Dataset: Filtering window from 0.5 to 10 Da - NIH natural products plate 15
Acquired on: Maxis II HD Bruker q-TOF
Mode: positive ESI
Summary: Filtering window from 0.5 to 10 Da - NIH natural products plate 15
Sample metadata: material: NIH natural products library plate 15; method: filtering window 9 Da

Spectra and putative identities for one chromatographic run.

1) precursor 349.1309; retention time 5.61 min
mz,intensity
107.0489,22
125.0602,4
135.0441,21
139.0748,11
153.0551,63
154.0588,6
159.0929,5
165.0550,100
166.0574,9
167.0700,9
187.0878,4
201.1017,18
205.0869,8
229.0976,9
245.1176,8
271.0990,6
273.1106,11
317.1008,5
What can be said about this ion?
Ion C18H21O7+, likely [M+H]+ of C18H20O7; structure open.
Peak formulas, by exact mass: m/z 245.1176 C15H17O3+ | m/z 205.0869 C12H13O3+ | m/z 167.0700 C9H11O3+ | m/z 165.0550 C9H9O3+ | m/z 153.0551 C8H9O3+ | m/z 139.0748 C8H11O2+ | m/z 135.0441 C8H7O2+ | m/z 125.0602 C7H9O2+ | m/z 107.0489 C7H7O+
Chance of each structure: 6% COC1(C)C(O)C(=O)C(C)=C2Oc3c(C)c(O)cc(C)c3C(=O)OC21 as [M+H]+ | 5% Roseopurpurin A, COC1(C)C(O)C(O)=C(C)C(=O)C1Oc1c(C)c(O)cc(C)c1C(=O)O as [M+H-H2O]+ | 5% Roseopurpurin C, COC1(C)C(O)C(=O)C(C)=C2OC(=O)c3c(C)cc(O)c(C)c3OC21 as [M+H]+ | 84% not listed

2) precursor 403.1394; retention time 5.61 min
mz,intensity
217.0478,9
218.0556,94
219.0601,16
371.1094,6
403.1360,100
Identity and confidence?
Ion formula C19H24NaO8+; adduct and structure open. Likely class: Benzene and substituted derivatives.
Peak formulas, by exact mass: m/z 403.1360 precursor | m/z 371.1094 C18H20NaO7+ | m/z 218.0556 C10H11NaO4+• | m/z 217.0478 C10H10NaO4+

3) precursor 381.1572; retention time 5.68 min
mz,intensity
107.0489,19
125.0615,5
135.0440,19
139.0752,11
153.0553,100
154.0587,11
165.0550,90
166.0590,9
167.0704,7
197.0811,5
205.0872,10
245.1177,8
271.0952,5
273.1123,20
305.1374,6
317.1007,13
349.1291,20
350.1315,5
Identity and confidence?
methyl 4-(4,6-dihydroxy-5-methoxy-2,5-dimethyl-3-oxocyclohexen-1-yl)oxy-2-hydroxy-3,6-dimethylbenzoate, C19H24O8, [M+H]+, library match (level 2). SMILES c1(C)cc(OC2=C(C)C(=O)C(O)C(C)(OC)C2O)c(C)c(O)c1C(=O)OC Could also be methyl 2-(4,5-dihydroxy-6-methoxy-3,6-dimethyl-2-oxocyclohex-3-en-1-yl)oxy-4-hydroxy-3,6-dimethylbenzoate (COC(=O)c1c(C)cc(O)c(C)c1OC1C(=O)C(C)=C(O)C(O)C1(C)OC). Compound class: Benzenoids / Benzene and substituted derivatives.
Peak formulas, by exact mass: m/z 349.1291 C18H21O7+ | m/z 305.1374 C17H21O5+ | m/z 273.1123 C16H17O4+ | m/z 245.1177 C15H17O3+ | m/z 205.0872 C12H13O3+ | m/z 197.0811 C10H13O4+ | m/z 167.0704 C9H11O3+ | m/z 165.0550 C9H9O3+ | m/z 153.0553 C8H9O3+ | m/z 139.0752 C8H11O2+ | m/z 135.0440 C8H7O2+ | m/z 107.0489 C7H7O+

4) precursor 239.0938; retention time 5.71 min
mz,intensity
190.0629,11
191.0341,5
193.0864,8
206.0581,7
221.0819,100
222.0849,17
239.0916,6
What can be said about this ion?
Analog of Citrinin (CC1=c2c(C)c(O)c(C(=O)O)c(O)c2=COC1C); mass difference -12.0000, -C. Ion C12H15O5+, neutral C12H14O5. The link is tentative.
Peak formulas, by exact mass: m/z 239.0916 precursor | m/z 221.0819 C12H13O4+ | m/z 193.0864 C11H13O3+ | m/z 191.0341 C10H7O4+ | m/z 190.0629 C11H10O3+•

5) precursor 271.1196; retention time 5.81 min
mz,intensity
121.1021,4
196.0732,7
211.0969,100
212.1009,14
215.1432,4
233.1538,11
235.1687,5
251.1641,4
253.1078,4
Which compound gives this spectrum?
Ion C13H19O6+, likely [M+H]+ of C13H18O6; structure open.
Peak formulas, by exact mass: m/z 253.1078 C13H17O5+ | m/z 211.0969 C11H15O4+ | m/z 121.1021 C9H13+
Chance of each structure for C13H18O6 [M+H]+: 14% COc1cc(CCC(=O)O)c(OC)c(OC)c1OC (in silico) | 86% not listed

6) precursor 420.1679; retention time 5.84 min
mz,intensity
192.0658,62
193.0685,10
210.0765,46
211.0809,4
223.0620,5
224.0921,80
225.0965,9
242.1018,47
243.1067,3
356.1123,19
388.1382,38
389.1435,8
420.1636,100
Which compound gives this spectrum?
Ion C21H26NO8+, likely [M+H]+ of C21H25NO8; structure open. Likely class: Benzene and substituted derivatives.
Peak formulas, by exact mass: m/z 420.1636 precursor | m/z 388.1382 C20H22NO7+ | m/z 356.1123 C19H18NO6+ | m/z 242.1018 C11H16NO5+ | m/z 224.0921 C11H14NO4+ | m/z 210.0765 C10H12NO4+ | m/z 192.0658 C10H10NO3+
Chance of each structure for C21H25NO8 [M+H]+: 11% COC(=O)C1=C(C)N=C(C)C(C(=O)OC)C1c1cc(C(=O)OC)c(OC)cc1OC | 89% not listed

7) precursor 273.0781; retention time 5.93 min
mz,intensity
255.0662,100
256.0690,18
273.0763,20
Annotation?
Ion C15H13O5+, likely [M+H]+ of C15H12O5; structure open.
Peak formulas, by exact mass: m/z 273.0763 precursor | m/z 255.0662 C15H11O4+
Chance of each structure for C15H12O5 [M+H]+: 9% Toralactone, COc1cc(O)c2c(O)c3c(=O)oc(C)cc3cc2c1 | 4% CC1=Cc2cc3c(c(O)c2C(C)O1)C(=O)C=C(O)C3=O | 3% alternariol monomethyl ether, COc1cc(O)c2c(=O)oc3cc(O)cc(C)c3c2c1 | 84% not listed

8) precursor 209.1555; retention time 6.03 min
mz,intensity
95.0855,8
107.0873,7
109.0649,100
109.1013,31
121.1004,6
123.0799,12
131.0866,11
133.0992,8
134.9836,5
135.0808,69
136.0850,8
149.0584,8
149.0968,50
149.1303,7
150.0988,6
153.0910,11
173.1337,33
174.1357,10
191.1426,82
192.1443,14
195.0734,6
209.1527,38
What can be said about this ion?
Ion formula C13H21O2+; adduct and structure open.
Peak formulas, by exact mass: m/z 209.1527 precursor | m/z 191.1426 C13H19O+ | m/z 173.1337 C13H17+ | m/z 153.0910 C9H13O2+ | m/z 149.0968 C10H13O+ | m/z 135.0808 C9H11O+ | m/z 131.0866 C10H11+ | m/z 123.0799 C8H11O+ | m/z 121.1004 C9H13+ | m/z 109.1013 C8H13+ | m/z 109.0649 C7H9O+ | m/z 95.0855 C7H11+

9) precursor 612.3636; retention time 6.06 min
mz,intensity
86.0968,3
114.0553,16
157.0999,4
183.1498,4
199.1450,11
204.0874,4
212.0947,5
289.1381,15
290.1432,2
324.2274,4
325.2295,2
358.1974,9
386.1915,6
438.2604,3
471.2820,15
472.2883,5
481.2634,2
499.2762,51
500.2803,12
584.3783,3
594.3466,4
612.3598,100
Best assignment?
C29H49N5O9, [M+H]+: Destruxin Ed1 or an isomer (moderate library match). CCC(C)C1NC(=O)C2CCCN2C(=O)C(CC(O)CO)OC(=O)CCNC(=O)C(C)N(C)C(=O)C(C(C)C)N(C)C1=O. Belongs to Organic acids and derivatives / Peptidomimetics.
Peak formulas, by exact mass: m/z 612.3598 precursor | m/z 499.2762 C23H39N4O8+ | m/z 471.2820 C22H39N4O7+ | m/z 438.2604 C22H36N3O6+ | m/z 386.1915 C17H28N3O7+ | m/z 358.1974 C16H28N3O6+ | m/z 324.2274 C17H30N3O3+ | m/z 289.1381 C10H19N5O5+• | m/z 199.1450 C10H19N2O2+ | m/z 183.1498 C10H19N2O+ | m/z 114.0553 C5H8NO2+ | m/z 86.0968 C5H12N+

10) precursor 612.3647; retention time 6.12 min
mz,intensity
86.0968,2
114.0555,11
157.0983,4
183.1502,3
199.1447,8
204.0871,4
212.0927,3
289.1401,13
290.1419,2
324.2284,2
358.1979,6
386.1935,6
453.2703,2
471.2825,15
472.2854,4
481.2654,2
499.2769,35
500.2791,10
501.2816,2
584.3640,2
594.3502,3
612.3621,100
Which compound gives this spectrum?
[M+H]+, C29H49N5O9, CCC(C)C1NC(=O)C2CCCN2C(=O)C(CC(O)CO)OC(=O)CCNC(=O)C(C)N(C)C(=O)C(C(C)C)N(C)C1=O, Destruxin Ed1 [level 2] Isomers are not excluded. Belongs to Peptidomimetics.
Peak formulas, by exact mass: m/z 612.3621 precursor | m/z 594.3502 C29H48N5O8+ | m/z 584.3640 C28H50N5O8+ | m/z 499.2769 C23H39N4O8+ | m/z 481.2654 C23H37N4O7+ | m/z 471.2825 C22H39N4O7+ | m/z 453.2703 C22H37N4O6+ | m/z 386.1935 C17H28N3O7+ | m/z 358.1979 C16H28N3O6+ | m/z 289.1401 C12H21N2O6+ | m/z 204.0871 C8H14NO5+ | m/z 199.1447 C10H19N2O2+ | m/z 183.1502 C10H19N2O+ | m/z 157.0983 C7H13N2O2+ | m/z 114.0555 C5H8NO2+ | m/z 86.0968 C5H12N+

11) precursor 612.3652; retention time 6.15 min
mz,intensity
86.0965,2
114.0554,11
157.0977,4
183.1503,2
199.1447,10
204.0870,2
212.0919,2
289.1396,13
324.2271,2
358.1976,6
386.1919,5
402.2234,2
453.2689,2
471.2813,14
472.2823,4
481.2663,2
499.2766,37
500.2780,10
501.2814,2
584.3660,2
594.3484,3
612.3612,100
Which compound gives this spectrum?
[M+H]+ of C29H49N5O9. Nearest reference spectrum Destruxin Ed1, CCC(C)C1NC(=O)C2CCCN2C(=O)C(CC(O)CO)OC(=O)CCNC(=O)C(C)N(C)C(=O)C(C(C)C)N(C)C1=O; the fit is partial, so an isomer is as likely. Belongs to Organic acids and derivatives > Peptidomimetics.
Peak formulas, by exact mass: m/z 612.3612 precursor | m/z 594.3484 C29H48N5O8+ | m/z 584.3660 C28H50N5O8+ | m/z 499.2766 C23H39N4O8+ | m/z 481.2663 C23H37N4O7+ | m/z 471.2813 C22H39N4O7+ | m/z 386.1919 C17H28N3O7+ | m/z 358.1976 C16H28N3O6+ | m/z 289.1396 C12H21N2O6+ | m/z 212.0919 C10H14NO4+ | m/z 204.0870 C8H14NO5+ | m/z 199.1447 C10H19N2O2+ | m/z 183.1503 C10H19N2O+ | m/z 157.0977 C7H13N2O2+ | m/z 114.0554 C5H8NO2+ | m/z 86.0965 C5H12N+

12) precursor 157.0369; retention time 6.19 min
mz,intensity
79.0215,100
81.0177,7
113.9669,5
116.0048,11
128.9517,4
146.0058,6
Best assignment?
Ion formula C4H13O2S2+; adduct and structure open.
Peak formulas, by exact mass: m/z 79.0215 C2H7OS+

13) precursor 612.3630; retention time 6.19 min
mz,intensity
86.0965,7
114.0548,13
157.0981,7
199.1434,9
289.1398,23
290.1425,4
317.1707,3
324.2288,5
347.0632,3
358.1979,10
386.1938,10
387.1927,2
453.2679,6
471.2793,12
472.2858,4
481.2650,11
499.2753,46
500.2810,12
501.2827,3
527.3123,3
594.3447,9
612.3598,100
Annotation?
Level 3: C29H49N5O9 | [M+H]+ | Destruxin Ed1 or isomer | CCC(C)C1NC(=O)C2CCCN2C(=O)C(CC(O)CO)OC(=O)CCNC(=O)C(C)N(C)C(=O)C(C(C)C)N(C)C1=O. Class: Organic acids and derivatives > Peptidomimetics.
Peak formulas, by exact mass: m/z 612.3598 precursor | m/z 499.2753 C23H39N4O8+ | m/z 481.2650 C23H37N4O7+ | m/z 386.1938 C17H28N3O7+ | m/z 358.1979 C16H28N3O6+ | m/z 324.2288 C17H30N3O3+ | m/z 317.1707 C14H25N2O6+ | m/z 289.1398 C12H21N2O6+ | m/z 157.0981 C7H13N2O2+ | m/z 114.0548 C5H8NO2+ | m/z 86.0965 C5H12N+

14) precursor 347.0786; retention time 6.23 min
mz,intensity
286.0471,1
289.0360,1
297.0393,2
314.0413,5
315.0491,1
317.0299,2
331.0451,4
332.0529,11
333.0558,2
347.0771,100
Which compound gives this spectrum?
Ion formula C17H15O8+; adduct and structure open. Likely class: Flavonoids.
Peak formulas, by exact mass: m/z 347.0771 precursor | m/z 332.0529 C16H12O8+• | m/z 331.0451 C16H11O8+ | m/z 317.0299 C15H9O8+ | m/z 315.0491 C16H11O7+ | m/z 314.0413 C16H10O7+• | m/z 297.0393 C16H9O6+ | m/z 289.0360 C14H9O7+

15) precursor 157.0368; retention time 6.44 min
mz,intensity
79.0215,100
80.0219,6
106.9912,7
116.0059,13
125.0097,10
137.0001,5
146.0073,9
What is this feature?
Ion formula C4H13O2S2+; adduct and structure open.
Peak formulas, by exact mass: m/z 125.0097 C3H9OS2+ | m/z 79.0215 C2H7OS+

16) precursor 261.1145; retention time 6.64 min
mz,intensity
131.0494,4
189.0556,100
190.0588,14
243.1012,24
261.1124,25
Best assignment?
Ion formula C15H17O4+; adduct and structure open. Likely class: Coumarins and derivatives.
Peak formulas, by exact mass: m/z 261.1124 precursor | m/z 243.1012 C15H15O3+ | m/z 189.0556 C11H9O3+ | m/z 131.0494 C9H7O+

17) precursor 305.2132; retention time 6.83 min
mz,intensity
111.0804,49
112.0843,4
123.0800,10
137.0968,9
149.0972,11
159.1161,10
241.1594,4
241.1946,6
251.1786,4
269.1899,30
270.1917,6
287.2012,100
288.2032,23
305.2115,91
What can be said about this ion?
Ion C19H29O3+, likely [M+H]+ of C19H28O3; structure open.
Peak formulas, by exact mass: m/z 305.2115 precursor | m/z 287.2012 C19H27O2+ | m/z 269.1899 C19H25O+ | m/z 251.1786 C19H23+ | m/z 241.1946 C18H25+ | m/z 241.1594 C17H21O+ | m/z 159.1161 C12H15+ | m/z 149.0972 C10H13O+ | m/z 137.0968 C9H13O+ | m/z 123.0800 C8H11O+ | m/z 111.0804 C7H11O+
Chance of each structure for C19H28O3 [M+H]+: 35% CC1=C2CCC34CC(CCC3C2(C)CCC1=O)C(O)(CO)C4 | 65% not listed

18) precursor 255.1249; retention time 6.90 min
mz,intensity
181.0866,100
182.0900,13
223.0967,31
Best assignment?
Ion C13H19O5+, likely [M+H]+ of C13H18O5; structure open.
Peak formulas, by exact mass: m/z 223.0967 C12H15O4+ | m/z 181.0866 C10H13O3+

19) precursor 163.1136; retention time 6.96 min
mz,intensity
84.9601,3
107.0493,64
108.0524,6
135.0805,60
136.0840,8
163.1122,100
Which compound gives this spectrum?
Ion formula C11H15O+; adduct and structure open.
Peak formulas, by exact mass: m/z 163.1122 precursor | m/z 135.0805 C9H11O+ | m/z 107.0493 C7H7O+

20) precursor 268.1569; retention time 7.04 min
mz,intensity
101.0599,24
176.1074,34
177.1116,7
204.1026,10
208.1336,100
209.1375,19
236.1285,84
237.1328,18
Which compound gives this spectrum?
Ion C14H22NO4+, likely [M+H]+ of C14H21NO4; structure open.
Peak formulas, by exact mass: m/z 236.1285 C13H18NO3+ | m/z 208.1336 C12H18NO2+ | m/z 204.1026 C12H14NO2+ | m/z 176.1074 C11H14NO+ | m/z 101.0599 C5H9O2+

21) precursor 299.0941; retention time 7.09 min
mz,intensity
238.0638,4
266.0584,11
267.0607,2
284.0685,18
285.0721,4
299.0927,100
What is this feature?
Level 2: 5-hydroxy-6,7-dimethoxyflavone | C17H14O5 | [M+H]+ | c1cccc(-c2cc(=O)c3c(O)c(OC)c(OC)cc3o2)c1. Compound class: Flavonoids.
Peak formulas, by exact mass: m/z 299.0927 precursor | m/z 284.0685 C16H12O5+• | m/z 266.0584 C16H10O4+• | m/z 238.0638 C15H10O3+•

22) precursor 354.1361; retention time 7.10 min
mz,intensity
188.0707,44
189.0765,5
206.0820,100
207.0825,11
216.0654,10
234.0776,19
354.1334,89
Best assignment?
Ion formula C20H20NO5+; adduct and structure open. Likely class: Isoquinolines and derivatives.
Peak formulas, by exact mass: m/z 354.1334 precursor | m/z 234.0776 C12H12NO4+ | m/z 216.0654 C12H10NO3+ | m/z 206.0820 C11H12NO3+ | m/z 188.0707 C11H10NO2+

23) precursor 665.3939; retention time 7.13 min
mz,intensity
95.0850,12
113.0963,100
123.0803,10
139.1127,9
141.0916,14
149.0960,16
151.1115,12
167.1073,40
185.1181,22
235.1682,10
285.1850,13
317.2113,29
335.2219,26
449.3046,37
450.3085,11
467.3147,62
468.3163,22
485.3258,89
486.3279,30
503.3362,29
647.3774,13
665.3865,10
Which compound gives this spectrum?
Ion formula C36H57O11+; adduct and structure open. Likely class: Steroids and steroid derivatives.
Peak formulas, by exact mass: m/z 665.3865 precursor | m/z 647.3774 C36H55O10+ | m/z 503.3362 C30H47O6+ | m/z 485.3258 C30H45O5+ | m/z 467.3147 C30H43O4+ | m/z 335.2219 C20H31O4+ | m/z 317.2113 C20H29O3+ | m/z 285.1850 C19H25O2+ | m/z 185.1181 C10H17O3+ | m/z 167.1073 C10H15O2+ | m/z 151.1115 C10H15O+ | m/z 149.0960 C10H13O+ | m/z 141.0916 C8H13O2+ | m/z 139.1127 C9H15O+ | m/z 123.0803 C8H11O+ | m/z 113.0963 C7H13O+ | m/z 95.0850 C7H11+

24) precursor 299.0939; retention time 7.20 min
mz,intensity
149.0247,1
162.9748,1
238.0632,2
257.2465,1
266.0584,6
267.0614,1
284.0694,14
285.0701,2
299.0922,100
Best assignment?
Neutral formula C17H14O5 ([M+H]+); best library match 5-hydroxy-6,7-dimethoxyflavone, SMILES COc1cc2oc(-c3ccccc3)cc(=O)c2c(O)c1OC. Class: Flavonoids.
Peak formulas, by exact mass: m/z 299.0922 precursor | m/z 284.0694 C16H12O5+• | m/z 266.0584 C16H10O4+• | m/z 238.0632 C15H10O3+•

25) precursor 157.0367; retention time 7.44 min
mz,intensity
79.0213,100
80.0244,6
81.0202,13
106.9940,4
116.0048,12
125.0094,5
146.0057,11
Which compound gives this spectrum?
Ion formula C4H13O2S2+; adduct and structure open.
Peak formulas, by exact mass: m/z 125.0094 C3H9OS2+ | m/z 79.0213 C2H7OS+
